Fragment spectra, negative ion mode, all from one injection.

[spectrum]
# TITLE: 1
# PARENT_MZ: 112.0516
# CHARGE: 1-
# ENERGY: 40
59.0430 : 1
68.0016 : 3 <C2N2O-•>
107.9646 : 1
112.0516 : 100 <precursor>
Annotation: Composition C4H6N3O-; not identified further. tR 13.8 min.

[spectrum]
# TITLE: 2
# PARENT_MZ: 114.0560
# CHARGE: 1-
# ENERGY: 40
68.0505 : 2 <C4H6N- loss of CH2O2>
69.0618 : 1
75.9611 : 1
114.0560 : 100 <precursor>
Annotation: Composition C5H8NO2-; not identified further. tR 16.4 min.

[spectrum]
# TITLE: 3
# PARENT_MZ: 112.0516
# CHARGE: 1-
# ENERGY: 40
56.0582 : 1
68.0017 : 3 <C2N2O-•>
83.9081 : 1
112.0516 : 100 <precursor>
Annotation: Composition C4H6N3O-; not identified further. tR 13.2 min.

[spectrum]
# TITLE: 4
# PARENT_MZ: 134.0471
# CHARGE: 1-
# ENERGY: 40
92.0261 : 2 <C4H2N3- loss of CH2N2>
107.0366 : 10 <C4H3N4- loss of HCN>
134.0472 : 100 <precursor>
Annotation: Composition C5H4N5-; not identified further. tR 16.1 min.

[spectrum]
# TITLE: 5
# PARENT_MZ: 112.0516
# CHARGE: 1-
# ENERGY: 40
68.0016 : 3 <C2N2O-•>
77.9498 : 1
110.0356 : 2
112.0516 : 100 <precursor>
Annotation: Composition C4H6N3O-; not identified further. tR 17.2 min.

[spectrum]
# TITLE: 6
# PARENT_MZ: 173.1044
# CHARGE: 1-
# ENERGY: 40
131.0826 : 100 <C5H11N2O2- loss of CH2N2>
156.0786 : 2
173.1044 : 3 <precursor>
Annotation: Arginine, NC(N)=NCCCC(N)C(=O)O; C6H14N4O2, [M-H]-. No standard was run. tR 16.5 min.
Ranked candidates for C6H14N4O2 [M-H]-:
  Arginine, NC(N)=NCCCC(N)C(=O)O, p=92%
  none of these, p=8%

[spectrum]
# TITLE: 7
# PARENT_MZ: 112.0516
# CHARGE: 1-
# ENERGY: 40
68.0016 : 3 <C2N2O-•>
69.0092 : 1 <C2HN2O- loss of C2H5N>
70.9144 : 1
90.9371 : 1
112.0516 : 100 <precursor>
Annotation: Composition C4H6N3O-; not identified further. tR 17.4 min.

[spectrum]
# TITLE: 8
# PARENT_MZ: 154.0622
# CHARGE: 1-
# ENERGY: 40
53.0061 : 2
72.0091 : 10 <C2H2NO2- loss of C4H6N2>
80.0384 : 5 <C4H4N2-•>
81.0462 : 6 <C4H5N2- loss of C2H3NO2>
93.0465 : 40 <C5H5N2- loss of CH3NO2>
108.0570 : 6 <C5H6N3- loss of CH2O2>
110.0724 : 16 <C5H8N3- loss of CO2>
136.0513 : 11 <C6H6N3O- loss of H2O>
137.0357 : 40 <C6H5N2O2- loss of NH3>
154.0622 : 100 <precursor>
Annotation: histidine, C6H9N3O2, [M-H]-, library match (level 2). SMILES NC(Cc1cnc[nH]1)C(=O)O Stereochemistry is not determined. Compound class: Carboxylic acids and derivatives. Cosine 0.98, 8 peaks. tR 11.5 min.

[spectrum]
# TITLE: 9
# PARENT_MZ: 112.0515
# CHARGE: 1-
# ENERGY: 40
51.9752 : 1
52.0513 : 1
68.0016 : 3 <C2N2O-•>
97.0292 : 1
112.0517 : 100 <precursor>
Annotation: Composition C4H6N3O-; not identified further. tR 16.6 min.

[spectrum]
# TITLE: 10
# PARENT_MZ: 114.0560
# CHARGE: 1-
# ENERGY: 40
68.0505 : 1 <C4H6N- loss of CH2O2>
86.0249 : 1 <C3H4NO2- loss of C2H4>
108.0924 : 1
114.0560 : 100 <precursor>
Annotation: Composition C5H8NO2-; not identified further. tR 14.7 min.

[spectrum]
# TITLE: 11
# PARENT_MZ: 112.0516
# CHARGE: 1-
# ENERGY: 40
65.0609 : 1
67.0333 : 1
68.0015 : 3 <C2N2O-•>
112.0516 : 100 <precursor>
Annotation: Composition C4H6N3O-; not identified further. tR 12.6 min.

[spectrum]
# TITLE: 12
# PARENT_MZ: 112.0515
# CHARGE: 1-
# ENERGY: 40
68.0015 : 4 <C2N2O-•>
79.0474 : 1
97.0791 : 1
112.0516 : 100 <precursor>
Annotation: Composition C4H6N3O-; not identified further. tR 12.0 min.

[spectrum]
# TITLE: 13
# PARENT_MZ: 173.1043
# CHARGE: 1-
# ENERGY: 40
131.0826 : 100 <C5H11N2O2- loss of CH2N2>
156.0781 : 3
173.1044 : 3 <precursor>
Annotation: Arginine, NC(N)=NCCCC(N)C(=O)O; C6H14N4O2, [M-H]-. No standard was run. tR 17.4 min.
Ranked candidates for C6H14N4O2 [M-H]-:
  Arginine, NC(N)=NCCCC(N)C(=O)O, p=92%
  none of these, p=8%

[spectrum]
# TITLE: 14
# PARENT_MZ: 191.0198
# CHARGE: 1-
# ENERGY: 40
57.0342 : 4 <C3H5O->
59.0138 : 13 <C2H3O2- acetate or sugar cross-ring ion>
74.0775 : 2
85.0298 : 37 <C4H5O2->
87.0093 : 55 <C3H3O3->
111.0088 : 100 <C5H3O3- loss of CH4O4>
129.0198 : 6 <C5H5O4- loss of CH2O3>
146.1404 : 3
147.0444 : 2
191.0199 : 4 <precursor>
Annotation: Putatively Citric acid (C6H8O7, [M-H]-): O=C(O)CC(O)(CC(=O)O)C(=O)O. Belongs to Carboxylic acids and derivatives. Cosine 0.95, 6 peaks. tR 12.6 min.

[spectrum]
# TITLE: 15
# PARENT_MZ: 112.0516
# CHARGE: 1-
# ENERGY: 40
59.0271 : 1
68.0015 : 3 <C2N2O-•>
104.8801 : 1
112.0516 : 100 <precursor>
Annotation: Composition C4H6N3O-; not identified further. tR 14.9 min.

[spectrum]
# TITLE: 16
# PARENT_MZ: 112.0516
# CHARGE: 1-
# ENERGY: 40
68.0016 : 3 <C2N2O-•>
69.0825 : 1
110.0360 : 1
112.0516 : 100 <precursor>
Annotation: Composition C4H6N3O-; not identified further. tR 16.8 min.

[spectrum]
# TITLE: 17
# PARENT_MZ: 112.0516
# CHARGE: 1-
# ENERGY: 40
63.9587 : 1
63.9824 : 1
68.0017 : 3 <C2N2O-•>
102.9954 : 1
112.0516 : 100 <precursor>
Annotation: Composition C4H6N3O-; not identified further. tR 13.4 min.

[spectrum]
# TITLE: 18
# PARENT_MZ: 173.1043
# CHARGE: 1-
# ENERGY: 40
131.0826 : 100 <C5H11N2O2- loss of CH2N2>
156.0779 : 3
173.1044 : 4 <precursor>
Annotation: Arginine, NC(N)=NCCCC(N)C(=O)O; C6H14N4O2, [M-H]-. No standard was run. Likely class: Carboxylic acids and derivatives. tR 17.2 min.
Ranked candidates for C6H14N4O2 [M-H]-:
  Arginine, NC(N)=NCCCC(N)C(=O)O, p=92%
  none of these, p=8%

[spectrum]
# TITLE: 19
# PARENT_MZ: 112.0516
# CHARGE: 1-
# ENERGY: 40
58.9188 : 1
66.0467 : 1
68.0015 : 2 <C2N2O-•>
72.9863 : 1
112.0516 : 100 <precursor>
Annotation: Composition C4H6N3O-; not identified further. tR 15.3 min.

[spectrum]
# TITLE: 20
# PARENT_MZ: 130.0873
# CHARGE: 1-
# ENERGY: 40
56.9569 : 9
59.0137 : 22 <C2H3O2- loss of C4H9N>
61.9908 : 10
73.0482 : 14
85.0662 : 100 <C5H9O- loss of CH3NO>
Annotation: Composition C6H12NO2-; not identified further. tR 15.8 min.

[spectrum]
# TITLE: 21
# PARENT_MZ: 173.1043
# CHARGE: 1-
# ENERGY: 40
114.0560 : 2
131.0826 : 100 <C5H11N2O2- loss of CH2N2>
154.9474 : 8
156.0781 : 3
173.1039 : 4 <precursor>
Annotation: Arginine, NC(N)=NCCCC(N)C(=O)O; C6H14N4O2, [M-H]-. No standard was run. Likely class: Carboxylic acids and derivatives. tR 16.3 min.
Ranked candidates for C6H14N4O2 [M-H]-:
  Arginine, NC(N)=NCCCC(N)C(=O)O, p=92%
  none of these, p=8%

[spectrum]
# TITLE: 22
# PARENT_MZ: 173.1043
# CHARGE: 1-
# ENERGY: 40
114.0559 : 2
131.0826 : 100 <C5H11N2O2- loss of CH2N2>
156.0784 : 3
173.1051 : 3 <precursor>
Annotation: Arginine, NC(N)=NCCCC(N)C(=O)O; C6H14N4O2, [M-H]-. No standard was run. Likely class: Carboxylic acids and derivatives. tR 16.7 min.
Ranked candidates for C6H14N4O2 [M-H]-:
  Arginine, NC(N)=NCCCC(N)C(=O)O, p=92%
  none of these, p=8%

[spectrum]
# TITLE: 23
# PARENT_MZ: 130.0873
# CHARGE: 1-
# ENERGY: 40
59.0138 : 21 <C2H3O2- loss of C4H9N>
73.0480 : 22
85.0662 : 100 <C5H9O- loss of CH3NO>
113.0818 : 14
Annotation: Composition C6H12NO2-; not identified further. tR 15.2 min.

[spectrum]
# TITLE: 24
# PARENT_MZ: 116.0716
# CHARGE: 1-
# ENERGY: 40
59.0137 : 100 <C2H3O2- loss of C3H7N>
62.0262 : 4
71.0503 : 17 <C4H7O- loss of CH3NO>
73.0295 : 31 <C3H5O2- loss of C2H5N>
79.9354 : 4
99.0106 : 4
113.9446 : 4
Annotation: Composition C5H10NO2-; not identified further. Likely class: Carboxylic acids and derivatives. tR 15.8 min.

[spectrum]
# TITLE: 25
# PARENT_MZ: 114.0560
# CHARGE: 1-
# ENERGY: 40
56.0058 : 1
62.9832 : 1
67.0309 : 1
68.0505 : 2 <C4H6N- loss of CH2O2>
70.0299 : 1 <C3H4NO- loss of C2H4O>
114.0560 : 100 <precursor>
Annotation: Composition C5H8NO2-; not identified further. tR 15.3 min.

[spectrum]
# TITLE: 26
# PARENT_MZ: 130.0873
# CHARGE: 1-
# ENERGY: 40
59.0137 : 23 <C2H3O2- loss of C4H9N>
73.0481 : 19
85.0662 : 100 <C5H9O- loss of CH3NO>
95.1058 : 15
Annotation: Composition C6H12NO2-; not identified further. tR 16.3 min.

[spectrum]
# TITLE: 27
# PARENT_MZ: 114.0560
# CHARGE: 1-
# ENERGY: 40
68.0509 : 1 <C4H6N- loss of CH2O2>
86.0253 : 1 <C3H4NO2- loss of C2H4>
105.9869 : 1
114.0560 : 100 <precursor>
Annotation: Composition C5H8NO2-; not identified further. tR 15.7 min.

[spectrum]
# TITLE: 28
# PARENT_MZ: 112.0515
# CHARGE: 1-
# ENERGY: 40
54.9790 : 1
65.0337 : 1
68.0016 : 4 <C2N2O-•>
112.0516 : 100 <precursor>
Annotation: Composition C4H6N3O-; not identified further. tR 17.0 min.

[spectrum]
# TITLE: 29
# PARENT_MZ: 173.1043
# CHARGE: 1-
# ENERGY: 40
131.0826 : 100 <C5H11N2O2- loss of CH2N2>
156.0780 : 3
173.1049 : 3 <precursor>
Annotation: Arginine, NC(N)=NCCCC(N)C(=O)O; C6H14N4O2, [M-H]-. No standard was run. Likely class: Carboxylic acids and derivatives. tR 17.0 min.
Ranked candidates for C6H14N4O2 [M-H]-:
  Arginine, NC(N)=NCCCC(N)C(=O)O, p=92%
  none of these, p=8%

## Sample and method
Species: Mus musculus
Instrument: Thermo Q Exactive Orbitrap
Preparation in this study: Organoids washed in PBS, flash-frozen; extracted with 80% methanol and freeze-thaw, speedvac dried, resuspended in 80% acetonitrile; HILIC (XBridge BEH Amide) Q Exactive Orbitrap, polarity switching, m/z 60-900, data-dependent MS2.
Study design: Mouse embryonic stem cell derived eye organoids were analysed by LC-MS/MS without isotopic labeling to document the natural abundance of isotopic carbons in metabolites. Three biologically independent samples were collected with no treatment.
Extract: 80% methanol
Strain: Rx-GFP knock-in EB5 embryonic stem cell line
Treatment: none (no isotopic labeling)
Material: embryonic stem cell derived eye organoids
Genotype: wild type
Dataset: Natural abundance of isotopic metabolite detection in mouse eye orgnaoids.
